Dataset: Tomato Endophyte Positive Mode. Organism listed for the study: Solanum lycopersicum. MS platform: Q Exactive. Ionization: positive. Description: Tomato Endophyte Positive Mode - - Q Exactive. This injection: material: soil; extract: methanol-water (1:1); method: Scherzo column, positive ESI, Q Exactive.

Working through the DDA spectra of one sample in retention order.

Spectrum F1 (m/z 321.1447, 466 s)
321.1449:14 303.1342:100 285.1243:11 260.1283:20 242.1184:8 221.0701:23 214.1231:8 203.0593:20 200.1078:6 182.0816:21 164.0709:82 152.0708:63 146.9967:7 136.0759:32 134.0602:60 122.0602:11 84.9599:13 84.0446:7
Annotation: Ion formula C16H21N2O5+; adduct and structure open. Confidence 0.94.
Peak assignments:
- 84.0446 C4H6NO+
- 122.0602 C7H8NO+
- 134.0602 C8H8NO+
- 136.0759 C8H10NO+
- 152.0708 C8H10NO2+
- 164.0709 C9H10NO2+
- 182.0816 C9H12NO3+
- 200.1078 C13H14NO+
- 214.1231 C14H16NO+
- 242.1184 C15H16NO2+ (CH5NO3 lost)
- 260.1283 C15H18NO3+ (CH3NO2 lost)
- 285.1243 C16H17N2O3+ (2 H2O lost)
- 303.1342 C16H19N2O4+ (H2O lost)
- 321.1449 C16H21N2O5+ (precursor)
Structure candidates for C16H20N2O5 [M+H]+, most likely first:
- CC1=C(O)C(=CO)C(CO)=CN1Cc1cnc(C)c(O)c1CO 0.07
- Cc1ncc(CO)c(Cc2nc(C)c(O)c(CO)c2CO)c1O 0.05
- Cc1ncc(Cc2nc(C)c(O)c(CO)c2CO)c(CO)c1O 0.04
- something else 0.84

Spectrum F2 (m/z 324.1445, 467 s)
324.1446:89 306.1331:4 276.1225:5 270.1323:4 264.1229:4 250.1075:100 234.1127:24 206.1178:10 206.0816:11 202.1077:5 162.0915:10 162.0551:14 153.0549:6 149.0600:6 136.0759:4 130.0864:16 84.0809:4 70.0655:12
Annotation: Ion C16H22NO6+, likely [M+H]+ of C16H21NO6; structure open. Confidence 0.85.
Peak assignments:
- 70.0655 C4H8N+
- 130.0864 C6H12NO2+
- 136.0759 C8H10NO+
- 149.0600 C9H9O2+
- 153.0549 C8H9O3+
- 162.0551 C9H8NO2+
- 162.0915 C10H12NO+
- 202.1077 C9H16NO4+
- 206.0816 C11H12NO3+
- 206.1178 C12H16NO2+
- 234.1127 C13H16NO3+ (C3H6O3 lost)
- 250.1075 C13H16NO4+ (C3H6O2 lost)
- 264.1229 C14H18NO4+ (C2H4O2 lost)
- 276.1225 C15H18NO4+ (CH4O2 lost)
- 324.1446 C16H22NO6+ (precursor)
Structure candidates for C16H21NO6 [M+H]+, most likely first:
- CC(=O)CCCC(=O)N(CCc1ccc(O)c(O)c1)C(=O)CO (in silico) 0.13
- something else 0.87

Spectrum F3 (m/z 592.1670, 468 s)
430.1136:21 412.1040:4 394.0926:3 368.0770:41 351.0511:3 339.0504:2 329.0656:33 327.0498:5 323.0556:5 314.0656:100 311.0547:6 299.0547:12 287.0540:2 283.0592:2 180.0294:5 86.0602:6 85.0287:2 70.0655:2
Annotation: Tentative composition C27H30NO14+. Confidence 0.50.
Peak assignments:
- 86.0602 C4H8NO+
- 180.0294 C8H6NO4+
- 299.0547 C16H11O6+
- 311.0547 C17H11O6+
- 314.0656 C16H12NO6+
- 323.0556 C18H11O6+
- 327.0498 C17H11O7+
- 329.0656 C17H13O7+
- 368.0770 C19H14NO7+
- 412.1040 C21H18NO8+
- 430.1136 C21H20NO9+

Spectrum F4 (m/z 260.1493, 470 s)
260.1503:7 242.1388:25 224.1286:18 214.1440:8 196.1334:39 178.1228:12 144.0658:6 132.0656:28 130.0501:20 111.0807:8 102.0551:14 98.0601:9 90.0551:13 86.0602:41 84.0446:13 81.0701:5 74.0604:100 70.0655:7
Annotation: Ion C12H22NO5+, likely [M+H]+ of C12H21NO5; structure open. Confidence 0.96.
Peak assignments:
- 70.0655 C4H8N+
- 74.0604 C3H8NO+
- 81.0701 C6H9+
- 84.0446 C4H6NO+
- 86.0602 C4H8NO+
- 90.0551 C3H8NO2+
- 98.0601 C5H8NO+
- 102.0551 C4H8NO2+
- 111.0807 C7H11O+
- 130.0501 C5H8NO3+
- 132.0656 C5H10NO3+
- 144.0658 C6H10NO3+
- 178.1228 C11H16NO+ (CH6O4 lost)
- 196.1334 C11H18NO2+ (CH2O2 + H2O lost)
- 214.1440 C11H20NO3+ (CH2O2 lost)
- 224.1286 C12H18NO3+ (2 H2O lost)
- 242.1388 C12H20NO4+ (H2O lost)
- 260.1503 C12H22NO5+ (precursor)

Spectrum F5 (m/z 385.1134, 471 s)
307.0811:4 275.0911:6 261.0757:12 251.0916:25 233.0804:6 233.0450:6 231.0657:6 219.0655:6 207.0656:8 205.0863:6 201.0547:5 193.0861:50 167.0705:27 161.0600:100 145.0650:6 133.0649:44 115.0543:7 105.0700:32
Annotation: Ion formula C17H21O10+; adduct and structure open. Confidence 0.99.
Peak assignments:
- 105.0700 C8H9+
- 115.0543 C9H7+
- 133.0649 C9H9O+
- 145.0650 C10H9O+
- 161.0600 C10H9O2+
- 167.0705 C9H11O3+
- 193.0861 C11H13O3+
- 201.0547 C12H9O3+
- 205.0863 C12H13O3+
- 207.0656 C11H11O4+
- 219.0655 C12H11O4+
- 231.0657 C13H11O4+
- 233.0450 C12H9O5+
- 233.0804 C13H13O4+
- 251.0916 C13H15O5+
- 261.0757 C14H13O5+
- 275.0911 C15H15O5+
- 307.0811 C15H15O7+ (C2H6O3 lost)

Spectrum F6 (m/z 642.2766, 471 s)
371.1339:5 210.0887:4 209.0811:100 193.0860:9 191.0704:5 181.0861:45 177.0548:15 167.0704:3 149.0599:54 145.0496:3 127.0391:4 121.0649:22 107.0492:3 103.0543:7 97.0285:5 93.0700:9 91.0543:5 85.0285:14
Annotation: Ion C30H44NO14+, likely [M+NH4]+ of C30H40O14; structure open. Confidence 0.98.
Peak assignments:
- 85.0285 C4H5O2+
- 91.0543 C7H7+
- 93.0700 C7H9+
- 97.0285 C5H5O2+
- 103.0543 C8H7+
- 121.0649 C8H9O+
- 149.0599 C9H9O2+
- 177.0548 C10H9O3+
- 181.0861 C10H13O3+
- 191.0704 C11H11O3+
- 193.0860 C11H13O3+
- 209.0811 C11H13O4+
- 371.1339 C17H23O9+

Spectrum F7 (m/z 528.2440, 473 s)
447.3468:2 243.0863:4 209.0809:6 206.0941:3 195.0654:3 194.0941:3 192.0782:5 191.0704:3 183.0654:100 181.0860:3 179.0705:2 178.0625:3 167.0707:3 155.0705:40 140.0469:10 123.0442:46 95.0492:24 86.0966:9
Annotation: Ion C25H38NO11+, likely [M+NH4]+ of C25H34O11; structure open. Confidence 1.00.
Peak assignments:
- 95.0492 C6H7O+
- 123.0442 C7H7O2+
- 140.0469 C7H8O3+•
- 155.0705 C8H11O3+
- 183.0654 C9H11O4+
- 209.0809 C11H13O4+
- 243.0863 C11H15O6+

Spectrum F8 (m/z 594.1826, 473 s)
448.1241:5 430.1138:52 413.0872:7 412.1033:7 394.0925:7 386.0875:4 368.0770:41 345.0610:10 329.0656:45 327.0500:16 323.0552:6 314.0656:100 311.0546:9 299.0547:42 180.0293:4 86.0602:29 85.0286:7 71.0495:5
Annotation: Ion formula C27H32NO14+; adduct and structure open. Confidence 0.96.
Peak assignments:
- 71.0495 C4H7O+
- 85.0286 C4H5O2+
- 86.0602 C4H8NO+
- 180.0293 C8H6NO4+
- 299.0547 C16H11O6+
- 311.0546 C17H11O6+
- 314.0656 C16H12NO6+
- 323.0552 C18H11O6+
- 327.0500 C17H11O7+
- 329.0656 C17H13O7+
- 345.0610 C17H13O8+
- 368.0770 C19H14NO7+
- 412.1033 C21H18NO8+
- 413.0872 C21H17O9+
- 430.1138 C21H20NO9+
- 448.1241 C21H22NO10+
